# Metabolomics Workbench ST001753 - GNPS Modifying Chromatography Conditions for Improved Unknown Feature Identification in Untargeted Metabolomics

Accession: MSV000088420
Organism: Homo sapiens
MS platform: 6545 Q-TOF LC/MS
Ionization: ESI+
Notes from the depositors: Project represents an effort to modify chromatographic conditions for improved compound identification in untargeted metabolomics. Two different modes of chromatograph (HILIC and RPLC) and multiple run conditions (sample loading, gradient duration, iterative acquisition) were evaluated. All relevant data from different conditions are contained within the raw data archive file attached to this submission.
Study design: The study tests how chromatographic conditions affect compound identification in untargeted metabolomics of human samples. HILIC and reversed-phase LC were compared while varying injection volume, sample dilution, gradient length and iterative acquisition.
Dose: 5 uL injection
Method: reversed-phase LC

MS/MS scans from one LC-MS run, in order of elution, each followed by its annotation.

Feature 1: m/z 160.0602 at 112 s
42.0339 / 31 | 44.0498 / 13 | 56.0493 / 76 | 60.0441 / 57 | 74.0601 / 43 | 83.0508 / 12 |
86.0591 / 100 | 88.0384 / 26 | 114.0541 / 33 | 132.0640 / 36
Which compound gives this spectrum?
Ion C6H10NO4+, likely [M+H]+ of C6H9NO4; structure open. Class: Carboxylic acids and derivatives.
Ranked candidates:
  2-(2-oxomorpholin-4-yl)acetic acid, O=C(O)CN1CCOC(=O)C1 as [M+H]+: 32%
  N-(2-hydroxyethyl)iminodiacetic acid, O=C(O)CN(CCO)CC(=O)O as [M+H-H2O]+: 23%
  4-(2-hydroxyethyl)morpholine-2,5-dione, O=C1CN(CCO)C(=O)CO1 as [M+H]+: 7%
  something else: 38%
Peak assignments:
  114.0541: C5H8NO2+
  88.0384: C3H6NO2+
  86.0591: C4H8NO+
  74.0601: C3H8NO+
  60.0441: C2H6NO+
  56.0493: C3H6N+
  44.0498: C2H6N+
  42.0339: C2H4N+

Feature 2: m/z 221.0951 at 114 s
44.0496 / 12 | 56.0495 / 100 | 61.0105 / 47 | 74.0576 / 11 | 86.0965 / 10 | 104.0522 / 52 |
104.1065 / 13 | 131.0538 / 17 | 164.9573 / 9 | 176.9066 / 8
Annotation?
Ion C8H17N2O3S+, likely [M+H]+ of C8H16N2O3S; structure open. Class: Carboxylic acids and derivatives.
Ranked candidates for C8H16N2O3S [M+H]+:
  H-Met-Ala-OH, CSCCC(N)C(=O)NC(C)C(=O)O: 43%
  Alanyl-methionine, CSCCC(NC(=O)C(C)N)C(=O)O: 21%
  something else: 36%
Peak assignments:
  104.1065: C5H14NO+
  104.0522: C4H10NS+
  86.0965: C5H12N+
  61.0105: C2H5S+
  56.0495: C3H6N+
  44.0496: C2H6N+

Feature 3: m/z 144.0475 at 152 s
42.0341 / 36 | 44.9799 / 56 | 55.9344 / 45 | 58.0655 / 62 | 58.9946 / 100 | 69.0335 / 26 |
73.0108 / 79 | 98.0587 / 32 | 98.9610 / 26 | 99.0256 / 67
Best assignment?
Ion C6H10NOS+, likely [M+H]+ of C6H9NOS; structure open.
Peak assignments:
  99.0256: C5H7S+
  73.0108: C3H5S+
  69.0335: C4H5O+
  58.9946: C2H3S+
  58.0655: C3H8N+
  44.9799: CHS+
  42.0341: C2H4N+

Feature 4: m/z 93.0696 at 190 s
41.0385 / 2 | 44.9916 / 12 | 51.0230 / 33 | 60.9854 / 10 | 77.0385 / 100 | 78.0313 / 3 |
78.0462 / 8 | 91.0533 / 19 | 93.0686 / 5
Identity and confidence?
Ion formula C7H9+; adduct and structure open.
Peak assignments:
  93.0686: precursor
  77.0385: C6H5+
  51.0230: C4H3+

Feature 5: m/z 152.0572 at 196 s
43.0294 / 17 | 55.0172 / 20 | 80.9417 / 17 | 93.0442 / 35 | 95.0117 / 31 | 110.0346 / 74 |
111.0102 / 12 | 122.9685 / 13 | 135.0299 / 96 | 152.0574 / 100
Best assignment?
Ion formula C5H6N5O+; adduct and structure open. Class: Imidazopyrimidines.
Peak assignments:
  152.0574: precursor
  135.0299: C5H3N4O+
  110.0346: C4H4N3O+
  95.0117: C3HN3O+•

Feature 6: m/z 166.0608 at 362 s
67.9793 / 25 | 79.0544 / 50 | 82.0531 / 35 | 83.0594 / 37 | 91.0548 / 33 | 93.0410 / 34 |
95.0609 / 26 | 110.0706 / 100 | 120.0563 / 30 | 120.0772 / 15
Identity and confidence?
Best ion formula, uncertain: C7H8N3O2+.
Peak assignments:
  120.0563: C6H6N3+
  110.0706: C5H8N3+
  95.0609: C5H7N2+
  83.0594: C4H7N2+
  79.0544: C6H7+

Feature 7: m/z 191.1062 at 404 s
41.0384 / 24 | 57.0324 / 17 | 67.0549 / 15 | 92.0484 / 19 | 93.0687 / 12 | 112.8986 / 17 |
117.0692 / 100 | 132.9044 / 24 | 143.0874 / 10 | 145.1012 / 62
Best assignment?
Ion formula C12H15O2+; adduct and structure open.
Peak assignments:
  145.1012: C11H13+
  117.0692: C9H9+
  93.0687: C7H9+
  67.0549: C5H7+
  57.0324: C3H5O+
  41.0384: C3H5+

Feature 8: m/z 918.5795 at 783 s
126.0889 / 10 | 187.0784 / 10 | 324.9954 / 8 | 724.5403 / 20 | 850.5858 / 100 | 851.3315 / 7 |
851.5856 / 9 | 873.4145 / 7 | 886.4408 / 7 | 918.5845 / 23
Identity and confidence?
Not annotated.

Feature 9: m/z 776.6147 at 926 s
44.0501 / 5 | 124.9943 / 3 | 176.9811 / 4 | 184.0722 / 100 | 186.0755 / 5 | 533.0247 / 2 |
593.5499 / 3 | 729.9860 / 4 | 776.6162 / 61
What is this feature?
Fragments are those of a phosphatidylcholine. Mass fits PC 35:0, C43H86NO8P, as [M+H]+.
Peak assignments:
  776.6162: precursor
  184.0722: C5H15NO4P+
  44.0501: C2H6N+

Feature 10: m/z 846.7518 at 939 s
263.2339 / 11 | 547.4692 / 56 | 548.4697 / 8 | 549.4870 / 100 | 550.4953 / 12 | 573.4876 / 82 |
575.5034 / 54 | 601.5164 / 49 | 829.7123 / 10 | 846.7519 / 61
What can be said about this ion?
[M+NH4]+ of TG 50:3, C53H96O6 (rule-based lipid annotation). Only the total of carbons and double bonds is known.
Peak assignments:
  846.7519: precursor
  601.5164: C39H69O4+
  575.5034: C37H67O4+
  573.4876: C37H65O4+
  549.4870: C35H65O4+
  547.4692: C35H63O4+

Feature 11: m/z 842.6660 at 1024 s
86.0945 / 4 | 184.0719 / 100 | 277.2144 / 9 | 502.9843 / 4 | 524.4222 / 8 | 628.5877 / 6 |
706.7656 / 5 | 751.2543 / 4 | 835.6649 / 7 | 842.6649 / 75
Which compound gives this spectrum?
phosphatidylcholine; PC 40:2; C48H92NO8P; [M+H]+.
Peak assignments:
  842.6649: precursor
  628.5877: C38H78NO5+
  524.4222: C31H59NO3P+
  277.2144: C18H29O2+
  184.0719: C5H15NO4P+

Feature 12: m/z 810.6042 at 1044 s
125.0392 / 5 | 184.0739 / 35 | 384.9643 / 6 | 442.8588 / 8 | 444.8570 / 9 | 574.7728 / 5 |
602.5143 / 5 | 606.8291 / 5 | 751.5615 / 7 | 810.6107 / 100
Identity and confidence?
PC 38:4, C46H84NO8P, [M+H]+; phosphatidylcholine by its class-specific fragments.
Peak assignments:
  751.5615: C44H80O7P+
  602.5143: C38H68NO4+
  184.0739: C5H15NO4P+

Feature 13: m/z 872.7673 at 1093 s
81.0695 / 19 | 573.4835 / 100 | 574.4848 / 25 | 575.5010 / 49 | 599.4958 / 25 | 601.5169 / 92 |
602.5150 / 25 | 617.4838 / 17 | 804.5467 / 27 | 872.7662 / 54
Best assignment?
Ion formula C55H102NO6+; adduct and structure open. Class: Glycerolipids.
Peak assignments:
  872.7662: precursor
  602.5150: C38H68NO4+
  601.5169: C39H69O4+
  575.5010: C37H67O4+
  573.4835: C37H65O4+
  81.0695: C6H9+
